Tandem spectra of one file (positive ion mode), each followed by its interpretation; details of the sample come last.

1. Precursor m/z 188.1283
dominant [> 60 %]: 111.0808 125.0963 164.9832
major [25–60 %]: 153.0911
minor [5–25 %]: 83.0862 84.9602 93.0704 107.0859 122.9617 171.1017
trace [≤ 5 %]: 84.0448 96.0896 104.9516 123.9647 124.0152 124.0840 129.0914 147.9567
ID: C9H18NO3+; most likely C9H14O3 as [M+NH4]+. No structure assigned. Estimated probability 0.94. Retention time: 3.4 min.
Fragment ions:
  m/z 83.0862 C6H11+ (loss of C3H7NO3)
  m/z 93.0704 C7H9+ (loss of C2H9NO3)
  m/z 107.0859 C8H11+ (loss of CH7NO3)
  m/z 111.0808 C7H11O+ (loss of C2H7NO2)
  m/z 125.0963 C8H13O+ (loss of CH5NO2)
  m/z 153.0911 C9H13O2+ (loss of H2O + NH3)
  m/z 171.1017 C9H15O3+ (loss of NH3)

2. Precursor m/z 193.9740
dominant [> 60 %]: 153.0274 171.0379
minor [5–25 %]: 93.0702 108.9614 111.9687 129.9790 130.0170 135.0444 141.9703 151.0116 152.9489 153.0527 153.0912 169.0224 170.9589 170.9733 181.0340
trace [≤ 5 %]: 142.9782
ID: No annotation. Retention time: 3.4 min.

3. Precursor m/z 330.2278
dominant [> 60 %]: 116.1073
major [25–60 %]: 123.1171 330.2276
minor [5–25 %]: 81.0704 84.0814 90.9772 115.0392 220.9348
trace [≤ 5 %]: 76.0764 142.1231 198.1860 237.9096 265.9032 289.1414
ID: C17H32NO5+; most likely C17H31NO5 as [M+H]+. No structure assigned. Estimated probability 0.94. Retention time: 3.5 min.
Ranked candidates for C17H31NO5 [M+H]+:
  COCCN1C(C)(C)CC(OC(=O)CCCC(=O)O)CC1(C)C (in silico), p=0.09
  COCCN1C(C)(C)CC(OC(=O)CCC(=O)OC)CC1(C)C (in silico), p=0.06
  other, p=0.85
Fragment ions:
  m/z 76.0764 C3H10NO+
  m/z 81.0704 C6H9+
  m/z 84.0814 C5H10N+
  m/z 115.0392 C5H7O3+
  m/z 116.1073 C6H14NO+
  m/z 123.1171 C9H15+
  m/z 142.1231 C8H16NO+ (loss of C9H16O4)
  m/z 330.2276 C17H32NO5+ precursor

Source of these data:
Sample origin: Mus musculus
MS platform: Q Exactive
Preparation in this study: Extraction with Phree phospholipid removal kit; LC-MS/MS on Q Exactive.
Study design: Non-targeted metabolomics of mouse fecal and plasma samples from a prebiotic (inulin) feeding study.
Sample: treatment: inulin prebiotic; extract: Phree phospholipid removal kit
Project: Plasma and Fecal Samples
Tags: metabolomics, plasma
